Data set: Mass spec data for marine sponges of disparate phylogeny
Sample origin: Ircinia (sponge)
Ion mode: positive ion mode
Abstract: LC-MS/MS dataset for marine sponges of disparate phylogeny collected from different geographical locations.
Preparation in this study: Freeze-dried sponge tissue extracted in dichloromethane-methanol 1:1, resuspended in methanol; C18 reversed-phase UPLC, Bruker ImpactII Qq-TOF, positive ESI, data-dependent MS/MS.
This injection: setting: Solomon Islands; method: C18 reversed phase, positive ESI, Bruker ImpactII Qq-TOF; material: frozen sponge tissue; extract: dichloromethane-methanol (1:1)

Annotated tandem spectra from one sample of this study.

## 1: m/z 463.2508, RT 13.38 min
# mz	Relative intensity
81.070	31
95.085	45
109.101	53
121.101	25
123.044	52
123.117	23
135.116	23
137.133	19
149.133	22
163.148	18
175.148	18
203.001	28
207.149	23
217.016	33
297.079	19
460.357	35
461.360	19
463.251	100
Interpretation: Composition C26H39O5S+; not identified further. (p = 0.96).
Peak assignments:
  81.070 = C6H9+
  95.085 = C7H11+
  109.101 = C8H13+
  121.101 = C9H13+
  123.044 = C7H7O2+
  123.117 = C9H15+
  135.116 = C10H15+
  137.133 = C10H17+
  149.133 = C11H17+
  163.148 = C12H19+
  175.148 = C13H19+
  203.001 = C7H7O5S+
  217.016 = C8H9O5S+
  297.079 = C14H17O5S+ (C12H22 lost)
  463.251 = C26H39O5S+ precursor

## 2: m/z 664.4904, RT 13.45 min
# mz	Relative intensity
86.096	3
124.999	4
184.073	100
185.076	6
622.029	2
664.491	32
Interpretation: Level 3: PC 27:0 | C35H70NO8P | [M+H]+.
Peak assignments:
  124.999 = C2H6O4P+
  184.073 = C5H15NO4P+
  664.491 = C35H71NO8P+ precursor

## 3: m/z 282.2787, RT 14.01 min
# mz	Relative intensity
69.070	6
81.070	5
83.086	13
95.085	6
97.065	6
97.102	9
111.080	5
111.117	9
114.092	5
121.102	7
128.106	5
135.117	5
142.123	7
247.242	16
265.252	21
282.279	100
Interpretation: Tentative: FA 18:1 amide (C18H35NO, [M+H]+).
Peak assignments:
  69.070 = C5H9+
  81.070 = C6H9+
  83.086 = C6H11+ (C12H25NO lost)
  95.085 = C7H11+ (C11H25NO lost)
  97.065 = C6H9O+ (C12H27N lost)
  97.102 = C7H13+ (C11H23NO lost)
  111.080 = C7H11O+ (C11H25N lost)
  111.117 = C8H15+ (C10H21NO lost)
  114.092 = C6H12NO+ (C12H24 lost)
  121.102 = C9H13+ (C9H23NO lost)
  128.106 = C7H14NO+ (C11H22 lost)
  135.117 = C10H15+ (C8H21NO lost)
  142.123 = C8H16NO+ (C10H20 lost)
  247.242 = C18H31+ (H2O + NH3 lost)
  265.252 = C18H33O+ (NH3 lost)
  282.279 = C18H36NO+ precursor

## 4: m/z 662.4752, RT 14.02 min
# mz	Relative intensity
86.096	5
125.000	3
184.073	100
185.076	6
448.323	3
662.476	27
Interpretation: Level 3: PC 27:1 | C35H68NO8P | [M+H]+.
Peak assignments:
  86.096 = C5H12N+
  184.073 = C5H15NO4P+
  662.476 = C35H69NO8P+ precursor

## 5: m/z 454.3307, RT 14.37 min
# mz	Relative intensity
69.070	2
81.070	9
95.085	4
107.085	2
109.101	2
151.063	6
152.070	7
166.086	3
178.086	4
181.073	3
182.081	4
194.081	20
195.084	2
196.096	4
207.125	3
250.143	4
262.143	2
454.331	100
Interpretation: Likely formula C29H43NO3 ([M+H]+, ion C29H44NO3+). Class: Prenol lipids. (p = 0.96).
Peak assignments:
  69.070 = C5H9+
  81.070 = C6H9+
  95.085 = C7H11+
  107.085 = C8H11+
  109.101 = C8H13+
  152.070 = C8H10NO2+
  166.086 = C9H12NO2+
  178.086 = C10H12NO2+
  182.081 = C9H12NO3+
  194.081 = C10H12NO3+
  196.096 = C10H14NO3+
  250.143 = C14H20NO3+
  262.143 = C15H20NO3+ (C14H24 lost)
  454.331 = C29H44NO3+ precursor

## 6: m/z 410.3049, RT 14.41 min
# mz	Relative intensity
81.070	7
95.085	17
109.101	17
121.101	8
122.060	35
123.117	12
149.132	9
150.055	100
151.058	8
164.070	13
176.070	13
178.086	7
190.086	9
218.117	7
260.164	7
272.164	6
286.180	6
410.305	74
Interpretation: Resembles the [M+H]+ spectrum of 4-hydroxy-3-tetratrenylbenzoic acid (CC(C)=CCCC(C)=CCCC(C)=CCCC(C)=CCc1cc(C(=O)O)ccc1O, m/z 411.2894); the precursor differs by +HN -O. Formula C27H39NO2, [M+H]+. Reads as O replaced by NH (such as acid to amide). Treat the relationship as a lead only.
Peak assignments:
  81.070 = C6H9+
  95.085 = C7H11+
  109.101 = C8H13+
  121.101 = C9H13+
  123.117 = C9H15+
  149.132 = C11H17+
  150.055 = C8H8NO2+
  164.070 = C9H10NO2+
  176.070 = C10H10NO2+
  178.086 = C10H12NO2+
  190.086 = C11H12NO2+
  260.164 = C16H22NO2+ (C11H18 lost)
  272.164 = C17H22NO2+ (C10H18 lost)
  410.305 = C27H40NO2+ precursor

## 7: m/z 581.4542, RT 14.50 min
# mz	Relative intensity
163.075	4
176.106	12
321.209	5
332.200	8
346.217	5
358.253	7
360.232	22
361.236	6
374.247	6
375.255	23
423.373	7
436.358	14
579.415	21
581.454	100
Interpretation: Unknown.

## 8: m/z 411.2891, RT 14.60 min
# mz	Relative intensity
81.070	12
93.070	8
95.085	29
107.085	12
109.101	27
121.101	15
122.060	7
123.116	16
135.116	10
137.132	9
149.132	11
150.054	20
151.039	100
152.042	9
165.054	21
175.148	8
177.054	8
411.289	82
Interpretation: Likely formula C27H38O3 ([M+H]+, ion C27H39O3+). (p = 0.84).
Peak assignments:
  81.070 = C6H9+
  93.070 = C7H9+
  95.085 = C7H11+
  107.085 = C8H11+
  109.101 = C8H13+
  121.101 = C9H13+
  123.116 = C9H15+
  135.116 = C10H15+
  137.132 = C10H17+
  149.132 = C11H17+
  151.039 = C8H7O3+
  165.054 = C9H9O3+
  175.148 = C13H19+
  177.054 = C10H9O3+
  411.289 = C27H39O3+ precursor

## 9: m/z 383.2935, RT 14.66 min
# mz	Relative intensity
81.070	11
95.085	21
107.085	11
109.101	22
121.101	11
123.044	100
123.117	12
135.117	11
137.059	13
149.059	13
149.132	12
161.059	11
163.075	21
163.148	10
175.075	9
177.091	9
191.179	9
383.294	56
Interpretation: Composition C26H39O2+; not identified further. (p = 1.00).
Peak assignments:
  81.070 = C6H9+
  95.085 = C7H11+
  107.085 = C8H11+
  109.101 = C8H13+
  121.101 = C9H13+
  123.044 = C7H7O2+
  123.117 = C9H15+
  135.117 = C10H15+
  137.059 = C8H9O2+
  149.059 = C9H9O2+
  149.132 = C11H17+
  161.059 = C10H9O2+
  163.075 = C10H11O2+
  163.148 = C12H19+
  175.075 = C11H11O2+
  177.091 = C11H13O2+
  191.179 = C14H23+ (C12H16O2 lost)
  383.294 = C26H39O2+ precursor

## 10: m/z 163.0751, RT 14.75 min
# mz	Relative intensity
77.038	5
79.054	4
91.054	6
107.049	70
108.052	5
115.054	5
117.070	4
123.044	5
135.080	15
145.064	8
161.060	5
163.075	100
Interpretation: Composition C10H11O2+; not identified further. (p = 1.00).
Peak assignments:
  77.038 = C6H5+ (C4H6O2 lost)
  79.054 = C6H7+ (C4H4O2 lost)
  91.054 = C7H7+ (C3H4O2 lost)
  107.049 = C7H7O+ (C3H4O lost)
  115.054 = C9H7+ (CH4O2 lost)
  117.070 = C9H9+ (CH2O2 lost)
  123.044 = C7H7O2+ (C3H4 lost)
  135.080 = C9H11O+ (CO lost)
  145.064 = C10H9O+ (H2O lost)
  163.075 = C10H11O2+ precursor

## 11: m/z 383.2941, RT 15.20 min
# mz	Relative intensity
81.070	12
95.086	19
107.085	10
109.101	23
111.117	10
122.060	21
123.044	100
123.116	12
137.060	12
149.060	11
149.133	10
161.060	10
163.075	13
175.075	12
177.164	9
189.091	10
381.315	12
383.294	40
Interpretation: Likely formula C26H38O2 ([M+H]+, ion C26H39O2+). Class: Prenol lipids. (p = 0.95).
Ranked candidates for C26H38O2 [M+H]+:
  desmethyl tocotrienol, CC(C)=CCCC(C)=CCCC(C)=CCCC1(C)CCc2cc(O)ccc2O1, p=0.12
  CC(C)=CCCC(C)=CCCC(C)=CCCC1(C)CCc2cccc(O)c2O1, p=0.05
  CC(C)=CCCC(C)=CCC(Cc1cc(O)ccc1O)=C(C)CCC=C(C)C, p=0.05
  CC(C)=CCCC(C)=CCCC(C)=CCCC(C)=CCc1ccc(O)c(O)c1, p=0.03
  something else, p=0.75
Peak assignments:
  81.070 = C6H9+
  95.086 = C7H11+
  107.085 = C8H11+
  109.101 = C8H13+
  111.117 = C8H15+
  123.044 = C7H7O2+
  123.116 = C9H15+
  137.060 = C8H9O2+
  149.060 = C9H9O2+
  149.133 = C11H17+
  161.060 = C10H9O2+
  163.075 = C10H11O2+
  175.075 = C11H11O2+
  177.164 = C13H21+
  189.091 = C12H13O2+ (C14H26 lost)
  383.294 = C26H39O2+ precursor

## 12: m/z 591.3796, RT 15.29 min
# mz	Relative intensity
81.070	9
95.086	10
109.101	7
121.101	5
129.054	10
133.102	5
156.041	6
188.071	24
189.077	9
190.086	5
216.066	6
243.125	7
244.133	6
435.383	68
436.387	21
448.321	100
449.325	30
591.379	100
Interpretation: Likely formula C36H50N2O5 ([M+H]+, ion C36H51N2O5+). (p = 0.92).
Peak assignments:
  81.070 = C6H9+
  95.086 = C7H11+
  109.101 = C8H13+
  121.101 = C9H13+
  129.054 = C6H9O3+
  133.102 = C10H13+
  188.071 = C11H10NO2+
  190.086 = C11H12NO2+
  216.066 = C12H10NO3+
  244.133 = C15H18NO2+
  448.321 = C30H42NO2+ (C6H9NO3 lost)
  591.379 = C36H51N2O5+ precursor

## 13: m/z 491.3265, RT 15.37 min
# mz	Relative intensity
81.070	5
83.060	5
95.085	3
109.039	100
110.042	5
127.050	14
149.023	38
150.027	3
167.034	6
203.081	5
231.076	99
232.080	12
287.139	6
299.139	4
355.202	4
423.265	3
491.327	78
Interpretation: Likely formula C31H42N2O3 ([M+H]+, ion C31H43N2O3+). (p = 0.99).
Peak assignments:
  81.070 = C6H9+
  83.060 = C4H7N2+
  109.039 = C5H5N2O+
  127.050 = C5H7N2O2+
  149.023 = C8H5O3+
  203.081 = C11H11N2O2+
  231.076 = C12H11N2O3+
  287.139 = C16H19N2O3+
  355.202 = C21H27N2O3+ (C10H16 lost)
  491.327 = C31H43N2O3+ precursor

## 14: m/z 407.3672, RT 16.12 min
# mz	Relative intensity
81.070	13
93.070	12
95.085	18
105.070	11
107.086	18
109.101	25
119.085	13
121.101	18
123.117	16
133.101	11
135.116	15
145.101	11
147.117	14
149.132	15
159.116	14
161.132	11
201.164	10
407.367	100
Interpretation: Composition C30H47+; not identified further. (p = 0.97).
Peak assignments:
  81.070 = C6H9+
  93.070 = C7H9+
  95.085 = C7H11+
  105.070 = C8H9+
  107.086 = C8H11+
  109.101 = C8H13+
  119.085 = C9H11+
  121.101 = C9H13+
  123.117 = C9H15+
  133.101 = C10H13+
  135.116 = C10H15+
  145.101 = C11H13+
  147.117 = C11H15+
  149.132 = C11H17+
  159.116 = C12H15+
  161.132 = C12H17+
  201.164 = C15H21+
  407.367 = C30H47+ precursor

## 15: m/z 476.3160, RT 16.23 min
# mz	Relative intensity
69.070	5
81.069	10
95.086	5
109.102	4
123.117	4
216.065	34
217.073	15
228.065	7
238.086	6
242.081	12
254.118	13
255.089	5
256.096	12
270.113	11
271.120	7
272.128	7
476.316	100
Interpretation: Likely formula C31H41NO3 ([M+H]+, ion C31H42NO3+). (p = 0.93).
Peak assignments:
  69.070 = C5H9+
  81.069 = C6H9+
  95.086 = C7H11+
  109.102 = C8H13+
  123.117 = C9H15+
  216.065 = C12H10NO3+
  228.065 = C13H10NO3+
  238.086 = C15H12NO2+
  242.081 = C14H12NO3+
  254.118 = C16H16NO2+
  256.096 = C15H14NO3+
  270.113 = C16H16NO3+
  272.128 = C16H18NO3+
  476.316 = C31H42NO3+ precursor

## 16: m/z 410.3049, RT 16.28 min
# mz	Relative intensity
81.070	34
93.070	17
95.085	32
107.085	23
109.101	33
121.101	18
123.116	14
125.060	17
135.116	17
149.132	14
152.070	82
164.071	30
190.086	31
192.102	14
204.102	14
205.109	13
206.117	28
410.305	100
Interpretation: Likely formula C27H39NO2 ([M+H]+, ion C27H40NO2+). (p = 0.91).
Peak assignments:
  81.070 = C6H9+
  93.070 = C7H9+
  95.085 = C7H11+
  107.085 = C8H11+
  109.101 = C8H13+
  121.101 = C9H13+
  123.116 = C9H15+
  125.060 = C7H9O2+
  135.116 = C10H15+
  149.132 = C11H17+
  152.070 = C8H10NO2+
  164.071 = C9H10NO2+
  190.086 = C11H12NO2+
  192.102 = C11H14NO2+
  204.102 = C12H14NO2+
  206.117 = C12H16NO2+
  410.305 = C27H40NO2+ precursor

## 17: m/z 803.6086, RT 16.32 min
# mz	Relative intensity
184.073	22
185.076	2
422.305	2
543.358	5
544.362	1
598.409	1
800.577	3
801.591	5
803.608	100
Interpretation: Not annotated.

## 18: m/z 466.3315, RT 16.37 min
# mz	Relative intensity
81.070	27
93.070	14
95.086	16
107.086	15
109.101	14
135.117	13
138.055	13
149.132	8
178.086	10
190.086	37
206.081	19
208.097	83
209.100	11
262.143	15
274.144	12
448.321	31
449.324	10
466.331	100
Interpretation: Best ion formula, uncertain: C30H44NO3+. (p = 0.81).
Peak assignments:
  81.070 = C6H9+
  93.070 = C7H9+
  95.086 = C7H11+
  107.086 = C8H11+
  109.101 = C8H13+
  135.117 = C10H15+
  138.055 = C7H8NO2+
  149.132 = C11H17+
  178.086 = C10H12NO2+
  190.086 = C11H12NO2+
  206.081 = C11H12NO3+
  208.097 = C11H14NO3+
  262.143 = C15H20NO3+
  274.144 = C16H20NO3+ (C14H24 lost)
  448.321 = C30H42NO2+ (H2O lost)
  466.331 = C30H44NO3+ precursor

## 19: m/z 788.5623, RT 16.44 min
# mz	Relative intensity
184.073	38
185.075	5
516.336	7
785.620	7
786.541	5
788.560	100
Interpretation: Lipid: PC O-38:8 (C46H78NO7P, [M+H]+).
Peak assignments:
  184.073 = C5H15NO4P+
  788.560 = C46H79NO7P+ precursor

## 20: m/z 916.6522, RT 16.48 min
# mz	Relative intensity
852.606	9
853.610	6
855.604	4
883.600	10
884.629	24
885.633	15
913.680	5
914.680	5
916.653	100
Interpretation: Unassigned.
